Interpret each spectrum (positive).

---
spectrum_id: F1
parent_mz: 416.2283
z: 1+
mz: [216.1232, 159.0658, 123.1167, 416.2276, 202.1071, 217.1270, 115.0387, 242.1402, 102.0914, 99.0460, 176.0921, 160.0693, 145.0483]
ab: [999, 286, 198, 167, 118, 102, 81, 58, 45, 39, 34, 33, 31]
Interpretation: Likely formula C20H33NO8 ([M+H]+, ion C20H34NO8+). RT = 205 s.
Chance of each structure for C20H33NO8 [M+H]+: COC(=O)CCC(=O)OCCN1C(C)(C)CC(OC(=O)CCC(=O)O)CC1(C)C (in silico) (17%); other (83%)
Assigned peaks: 102.0914 = C5H12NO+; 115.0387 = C5H7O3+; 123.1167 = C9H15+; 159.0658 = C7H11O4+; 202.1071 = C9H16NO4+; 216.1232 = C10H18NO4+; 416.2276 = C20H34NO8+ (precursor)

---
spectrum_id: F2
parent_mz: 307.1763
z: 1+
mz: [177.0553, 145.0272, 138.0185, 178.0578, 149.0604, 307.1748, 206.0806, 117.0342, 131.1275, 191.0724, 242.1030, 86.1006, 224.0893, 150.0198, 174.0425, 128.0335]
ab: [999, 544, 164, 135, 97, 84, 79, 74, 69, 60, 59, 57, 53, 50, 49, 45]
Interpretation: Formula C15H22N4O3, ion [M+H]+. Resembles Feruloyl agmatine (COc1cc(C=CC(=O)NCCCCN=C(N)N)ccc1O) but not peak for peak; possibly an isomer. Class: Phenylpropanoids and polyketides / Cinnamic acids and derivatives. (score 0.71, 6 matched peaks). RT = 126 s.
Assigned peaks: 117.0342 = C8H5O+ (loss of C7H18N4O2); 149.0604 = C9H9O2+ (loss of C6H14N4O); 177.0553 = C10H9O3+ (loss of C5H14N4); 307.1748 = C15H23N4O3+ (precursor)

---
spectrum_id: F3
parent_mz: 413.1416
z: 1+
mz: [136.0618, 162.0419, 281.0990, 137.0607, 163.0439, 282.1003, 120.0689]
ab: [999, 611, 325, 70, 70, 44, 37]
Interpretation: Level 2: N6-Threonylcarbamoyladenosine | C15H20N6O8 | [M+H]+ | CC(O)C(NC(=O)Nc1ncnc2c1ncn2C1OC(CO)C(O)C1O)C(=O)O. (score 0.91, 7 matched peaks). RT = 146 s.
Assigned peaks: 136.0618 = C5H6N5+ protonated adenine; 137.0607 = C8H9O2+; 162.0419 = C6H4N5O+; 281.0990 = C10H13N6O4+ (loss of C5H8O4)

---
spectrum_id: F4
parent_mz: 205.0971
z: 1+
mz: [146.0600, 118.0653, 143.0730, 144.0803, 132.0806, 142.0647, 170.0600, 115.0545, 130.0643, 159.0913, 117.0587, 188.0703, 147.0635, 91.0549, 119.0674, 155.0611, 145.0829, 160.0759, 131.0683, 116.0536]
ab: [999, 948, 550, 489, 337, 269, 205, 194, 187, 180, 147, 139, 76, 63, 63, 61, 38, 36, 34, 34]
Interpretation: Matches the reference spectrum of Tryptophan. Formula C11H12N2O2, ion [M+H]+, structure [nH]1cc(CC(N)C(=O)O)c2ccccc12. Belongs to Organoheterocyclic compounds > Indoles and derivatives. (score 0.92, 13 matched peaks). RT = 58 s.
Assigned peaks: 91.0549 = C7H7+ (loss of C4H6N2O2); 115.0545 = C9H7+ (loss of C2H6N2O2); 118.0653 = C8H8N+ (loss of C3H5NO2); 130.0643 = C9H8N+ indolylmethyl (quinolinium); 132.0806 = C9H10N+ (loss of C2H3NO2); 142.0647 = C10H8N+ (loss of CH5NO2); 143.0730 = C10H9N+•; 144.0803 = C10H10N+ (loss of CH3NO2); 146.0600 = C9H8NO+ (loss of C2H5NO); 159.0913 = C10H11N2+ tryptophan immonium; 170.0600 = C11H8NO+ (loss of H2O + NH3); 188.0703 = C11H10NO2+ (loss of NH3)

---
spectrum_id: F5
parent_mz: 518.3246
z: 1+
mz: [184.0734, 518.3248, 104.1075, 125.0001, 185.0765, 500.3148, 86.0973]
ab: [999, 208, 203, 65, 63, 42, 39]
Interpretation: [M+H]+ of LPC 18:3, C26H48NO7P (rule-based lipid annotation). RT = 390 s.
Assigned peaks: 104.1075 = C5H14NO+; 125.0001 = C2H6O4P+; 184.0734 = C5H15NO4P+; 500.3148 = C26H47NO6P+ (loss of H2O); 518.3248 = C26H49NO7P+ (precursor)

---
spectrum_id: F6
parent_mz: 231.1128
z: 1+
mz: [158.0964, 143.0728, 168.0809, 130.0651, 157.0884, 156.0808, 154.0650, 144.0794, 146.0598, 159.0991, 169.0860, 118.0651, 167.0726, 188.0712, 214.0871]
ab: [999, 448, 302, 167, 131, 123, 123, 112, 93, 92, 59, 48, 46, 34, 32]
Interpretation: Neutral formula C13H14N2O2 ([M+H]+); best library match Tetrahydroharman-3-carboxylic acid, SMILES CC1NC(C(=O)O)Cc2c1[nH]c1ccccc21. Class: Alkaloids and derivatives > Harmala alkaloids. RT = 116 s.
Assigned peaks: 118.0651 = C8H8N+ (loss of C5H7NO2); 130.0651 = C9H8N+ indolylmethyl (quinolinium); 143.0728 = C10H9N+•; 146.0598 = C9H8NO+ (loss of C4H7NO); 154.0650 = C11H8N+ (loss of C2H7NO2); 156.0808 = C11H10N+ (loss of C2H5NO2); 157.0884 = C11H11N+•; 158.0964 = C11H12N+ (loss of C2H3NO2); 168.0809 = C12H10N+ (loss of CH5NO2); 188.0712 = C11H10NO2+ (loss of C2H5N); 214.0871 = C13H12NO2+ (loss of NH3)

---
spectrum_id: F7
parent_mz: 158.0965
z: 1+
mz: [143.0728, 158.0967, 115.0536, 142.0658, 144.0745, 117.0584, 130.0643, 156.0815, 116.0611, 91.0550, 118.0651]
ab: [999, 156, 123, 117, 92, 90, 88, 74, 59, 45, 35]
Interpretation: The ion is C11H12N+. Possibly formed in the source. RT = 117 s.
Assigned peaks: 91.0550 = C7H7+ (loss of C4H5N); 115.0536 = C9H7+ (loss of C2H5N); 130.0643 = C9H8N+ (loss of C2H4); 142.0658 = C10H8N+ (loss of CH4); 143.0728 = C10H9N+•; 158.0967 = C11H12N+ (precursor)

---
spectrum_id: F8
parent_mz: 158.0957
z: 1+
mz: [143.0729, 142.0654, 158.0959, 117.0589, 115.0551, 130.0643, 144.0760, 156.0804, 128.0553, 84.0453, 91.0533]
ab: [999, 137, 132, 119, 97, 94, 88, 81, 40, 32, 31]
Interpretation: The ion is C11H12N+. Possibly formed in the source. RT = 159 s.
Assigned peaks: 115.0551 = C9H7+ (loss of C2H5N); 130.0643 = C9H8N+ (loss of C2H4); 142.0654 = C10H8N+ (loss of CH4); 143.0729 = C10H9N+•; 158.0959 = C11H12N+ (precursor)

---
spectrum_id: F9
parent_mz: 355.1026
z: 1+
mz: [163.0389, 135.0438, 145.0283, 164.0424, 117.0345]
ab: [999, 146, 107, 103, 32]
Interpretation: Putatively Chlorogenic Acid (C16H18O9, [M+H]+): O=C(C=Cc1ccc(O)c(O)c1)OC1CC(O)(C(=O)O)CC(O)C1O Could also be Cryptochlorogenic acid (O=C(C=Cc1ccc(O)c(O)c1)OC1C(O)CC(O)(C(=O)O)CC1O). (Organic oxygen compounds > Organooxygen compounds). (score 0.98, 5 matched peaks). RT = 58 s.
Assigned peaks: 117.0345 = C8H5O+; 135.0438 = C8H7O2+; 145.0283 = C9H5O2+; 163.0389 = C9H7O3+ (loss of C7H12O6)

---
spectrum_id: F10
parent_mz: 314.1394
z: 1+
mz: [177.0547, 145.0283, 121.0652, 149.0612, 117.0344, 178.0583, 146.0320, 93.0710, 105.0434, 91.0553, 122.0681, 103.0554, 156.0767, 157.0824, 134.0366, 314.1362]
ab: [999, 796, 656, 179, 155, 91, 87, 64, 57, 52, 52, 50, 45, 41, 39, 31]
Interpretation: C18H19NO4, seen as [M+H]+. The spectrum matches feruloyltyramine, COc1cc(C=CC(=O)NCCc2ccc(O)cc2)ccc1O (MSI level 2). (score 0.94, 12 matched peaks). RT = 267 s.
Assigned peaks: 91.0553 = C7H7+ benzyl/tropylium; 117.0344 = C8H5O+ (loss of C10H15NO3); 121.0652 = C8H9O+ (loss of C10H11NO3); 145.0283 = C9H5O2+ (loss of C9H15NO2); 177.0547 = C10H9O3+ feruloyl acylium; 314.1362 = C18H20NO4+ (precursor)

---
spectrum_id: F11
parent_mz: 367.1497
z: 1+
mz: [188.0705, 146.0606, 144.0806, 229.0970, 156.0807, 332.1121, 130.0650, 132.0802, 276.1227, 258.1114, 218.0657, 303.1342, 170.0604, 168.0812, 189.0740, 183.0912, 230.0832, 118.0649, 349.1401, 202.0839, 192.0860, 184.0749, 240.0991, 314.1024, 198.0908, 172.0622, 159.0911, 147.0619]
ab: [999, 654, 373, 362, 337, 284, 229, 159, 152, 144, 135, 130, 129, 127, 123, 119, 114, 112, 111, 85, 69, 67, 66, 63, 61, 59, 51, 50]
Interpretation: [M+H]+ of C17H22N2O7. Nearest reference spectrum 1-beta-D-Glucopyranosyl-L-tryptophan, NC(Cc1cn(C2OC(CO)C(O)C(O)C2O)c2ccccc12)C(=O)O; the fit is partial, so an isomer is as likely. RT = 52 s.
Assigned peaks: 118.0649 = C8H8N+; 130.0650 = C9H8N+; 132.0802 = C9H10N+; 144.0806 = C10H10N+; 146.0606 = C9H8NO+; 156.0807 = C11H10N+; 159.0911 = C10H11N2+; 168.0812 = C12H10N+ (loss of C5H13NO7); 170.0604 = C11H8NO+ (loss of C6H15NO6); 183.0912 = C12H11N2+ (loss of C5H12O7); 184.0749 = C12H10NO+ (loss of C5H13NO6); 188.0705 = C11H10NO2+ (loss of C6H13NO5); 198.0908 = C13H12NO+ (loss of C4H11NO6); 218.0657 = C8H12NO6+ (loss of C9H11NO); 229.0970 = C13H13N2O2+ (loss of C4H10O5); 230.0832 = C16H10N2+•; 276.1227 = C15H18NO4+ (loss of C2H5NO3); 303.1342 = C16H19N2O4+ (loss of CH2O2 + H2O); 314.1024 = C17H16NO5+ (loss of 2 H2O + NH3); 332.1121 = C17H18NO6+ (loss of H2O + NH3)

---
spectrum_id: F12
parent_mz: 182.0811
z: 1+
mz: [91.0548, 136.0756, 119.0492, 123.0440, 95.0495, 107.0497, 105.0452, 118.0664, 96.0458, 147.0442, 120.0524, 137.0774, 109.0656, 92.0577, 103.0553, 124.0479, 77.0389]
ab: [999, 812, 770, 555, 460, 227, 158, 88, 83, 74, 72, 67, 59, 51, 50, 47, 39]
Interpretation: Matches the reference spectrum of Tyrosine. Formula C9H11NO3, ion [M+H]+, structure NC(Cc1ccc(O)cc1)C(=O)O. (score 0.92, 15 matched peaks). RT = 23 s.
Assigned peaks: 77.0389 = C6H5+ phenyl; 91.0548 = C7H7+ benzyl/tropylium; 95.0495 = C6H7O+ (loss of C3H5NO2); 103.0553 = C8H7+ (loss of CH5NO3); 107.0497 = C7H7O+ hydroxybenzyl; 109.0656 = C7H9O+ (loss of C2H3NO2); 119.0492 = C8H7O+ (loss of CH5NO2); 123.0440 = C7H7O2+ (loss of C2H5NO); 136.0756 = C8H10NO+ tyrosine immonium; 147.0442 = C9H7O2+ (loss of H2O + NH3)

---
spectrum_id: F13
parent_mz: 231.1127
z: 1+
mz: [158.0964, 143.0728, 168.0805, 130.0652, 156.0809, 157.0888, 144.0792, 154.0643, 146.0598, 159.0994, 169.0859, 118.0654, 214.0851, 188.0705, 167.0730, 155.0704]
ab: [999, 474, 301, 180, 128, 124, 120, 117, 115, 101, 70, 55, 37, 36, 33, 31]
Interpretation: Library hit: Tetrahydroharman-3-carboxylic acid; C13H14N2O2; [M+H]+; [nH]1c2c(c3ccccc13)CC(C(=O)O)NC2C. (Alkaloids and derivatives / Harmala alkaloids). RT = 161 s.
Assigned peaks: 118.0654 = C8H8N+ (loss of C5H7NO2); 130.0652 = C9H8N+ indolylmethyl (quinolinium); 143.0728 = C10H9N+•; 146.0598 = C9H8NO+ (loss of C4H7NO); 154.0643 = C11H8N+ (loss of C2H7NO2); 156.0809 = C11H10N+ (loss of C2H5NO2); 157.0888 = C11H11N+•; 158.0964 = C11H12N+ (loss of C2H3NO2); 168.0805 = C12H10N+ (loss of CH5NO2); 188.0705 = C11H10NO2+ (loss of C2H5N)

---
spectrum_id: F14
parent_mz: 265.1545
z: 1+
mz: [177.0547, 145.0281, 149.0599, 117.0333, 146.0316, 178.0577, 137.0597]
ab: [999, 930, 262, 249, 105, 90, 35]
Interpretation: Feruloylputrescine, C14H20N2O3, [M+H]+, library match (level 2). SMILES COc1cc(C=CC(=O)NCCCCN)ccc1O. RT = 68 s.
Assigned peaks: 117.0333 = C8H5O+ (loss of C6H16N2O2); 145.0281 = C9H5O2+ (loss of C5H16N2O); 149.0599 = C9H9O2+ (loss of C5H12N2O); 177.0547 = C10H9O3+ feruloyl acylium

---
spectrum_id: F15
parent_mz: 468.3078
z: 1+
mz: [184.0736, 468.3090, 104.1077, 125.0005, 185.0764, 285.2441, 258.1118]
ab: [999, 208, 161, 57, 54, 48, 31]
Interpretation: Lipid: LPC 14:0 (C22H46NO7P, [M+H]+). RT = 384 s.
Assigned peaks: 104.1077 = C5H14NO+; 125.0005 = C2H6O4P+; 184.0736 = C5H15NO4P+; 468.3090 = C22H47NO7P+ (precursor)

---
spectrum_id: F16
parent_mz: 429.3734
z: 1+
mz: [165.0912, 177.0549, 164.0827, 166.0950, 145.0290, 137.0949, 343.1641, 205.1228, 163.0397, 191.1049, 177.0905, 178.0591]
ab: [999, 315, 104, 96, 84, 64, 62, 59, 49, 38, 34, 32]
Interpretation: The ion is C29H49O2+. RT = 132 s.
Assigned peaks: 164.0827 = C10H12O2+•; 165.0912 = C10H13O2+; 205.1228 = C13H17O2+

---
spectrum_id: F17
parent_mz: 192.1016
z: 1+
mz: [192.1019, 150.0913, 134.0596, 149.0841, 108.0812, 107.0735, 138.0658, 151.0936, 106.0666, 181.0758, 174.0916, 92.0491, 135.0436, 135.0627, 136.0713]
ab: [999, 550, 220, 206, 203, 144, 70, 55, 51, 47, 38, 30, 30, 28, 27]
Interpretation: The ion is C11H14NO2+. Likely class: Pyridines and derivatives. RT = 162 s.
Assigned peaks: 92.0491 = C6H6N+ (loss of C5H8O2); 107.0735 = C7H9N+•; 108.0812 = C7H10N+ (loss of C4H4O2); 134.0596 = C8H8NO+ (loss of C3H6O); 135.0436 = C8H7O2+ (loss of C3H7N); 149.0841 = C9H11NO+•; 150.0913 = C9H12NO+ (loss of C2H2O); 174.0916 = C11H12NO+ (loss of H2O); 192.1019 = C11H14NO2+ (precursor)

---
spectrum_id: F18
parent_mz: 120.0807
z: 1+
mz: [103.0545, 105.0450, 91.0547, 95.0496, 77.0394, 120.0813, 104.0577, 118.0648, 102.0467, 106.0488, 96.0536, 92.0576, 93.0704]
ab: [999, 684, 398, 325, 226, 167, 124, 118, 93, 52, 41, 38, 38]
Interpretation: The ion is C8H10N+. Possibly formed in the source. RT = 32 s.
Assigned peaks: 77.0394 = C6H5+ (loss of C2H5N); 91.0547 = C7H7+ (loss of CH3N); 103.0545 = C8H7+ (loss of NH3); 120.0813 = C8H10N+ (precursor)

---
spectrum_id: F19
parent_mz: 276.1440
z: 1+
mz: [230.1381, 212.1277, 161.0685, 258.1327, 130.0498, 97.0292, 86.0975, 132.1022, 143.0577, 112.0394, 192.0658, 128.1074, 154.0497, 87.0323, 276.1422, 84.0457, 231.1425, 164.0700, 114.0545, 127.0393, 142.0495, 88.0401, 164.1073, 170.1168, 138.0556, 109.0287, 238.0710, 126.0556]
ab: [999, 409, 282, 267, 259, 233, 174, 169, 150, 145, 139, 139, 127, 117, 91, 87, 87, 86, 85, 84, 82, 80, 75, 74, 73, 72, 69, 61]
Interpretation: The ion is C12H22NO6+. RT = 25 s.
Assigned peaks: 86.0975 = C5H12N+ (loss of C7H10O6); 88.0401 = C3H6NO2+ (loss of C9H16O4); 97.0292 = C5H5O2+ (loss of C7H17NO4); 109.0287 = C6H5O2+ (loss of C6H17NO4); 112.0394 = C5H6NO2+ (loss of C7H16O4); 114.0545 = C5H8NO2+ (loss of C7H14O4); 126.0556 = C6H8NO2+ (loss of C6H14O4); 127.0393 = C6H7O3+ (loss of C6H15NO3); 128.1074 = C7H14NO+ (loss of C5H8O5); 130.0498 = C5H8NO3+ (loss of C7H14O3); 132.1022 = C6H14NO2+ (loss of C6H8O4); 138.0556 = C7H8NO2+ (loss of C5H14O4); 142.0495 = C6H8NO3+ (loss of C6H14O3); 164.0700 = C9H10NO2+ (loss of C3H12O4); 164.1073 = C10H14NO+ (loss of C2H8O5); 170.1168 = C9H16NO2+ (loss of C3H6O4); 192.0658 = C10H10NO3+ (loss of C2H12O3); 212.1277 = C11H18NO3+ (loss of CH2O2 + H2O); 230.1381 = C11H20NO4+ (loss of CH2O2); 276.1422 = C12H22NO6+ (precursor)

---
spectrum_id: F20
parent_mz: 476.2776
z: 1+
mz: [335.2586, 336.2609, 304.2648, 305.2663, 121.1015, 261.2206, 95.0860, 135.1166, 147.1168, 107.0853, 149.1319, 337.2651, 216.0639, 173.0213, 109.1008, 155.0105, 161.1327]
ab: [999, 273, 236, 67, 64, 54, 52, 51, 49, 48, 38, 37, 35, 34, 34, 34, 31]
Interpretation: Lipid: LPE 18:3 (C23H42NO7P, [M+H]+). RT = 388 s.
Assigned peaks: 95.0860 = C7H11+; 107.0853 = C8H11+; 121.1015 = C9H13+; 135.1166 = C10H15+; 147.1168 = C11H15+; 261.2206 = C18H29O+; 304.2648 = C20H34NO+ (loss of C3H9O6P); 335.2586 = C21H35O3+ (loss of C2H8NO4P)

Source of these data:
Source given for the study: food metagenome
MS platform: maXis
This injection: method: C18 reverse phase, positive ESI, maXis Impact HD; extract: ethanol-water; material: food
Data set: GFOP - Food - Plate1-26;28
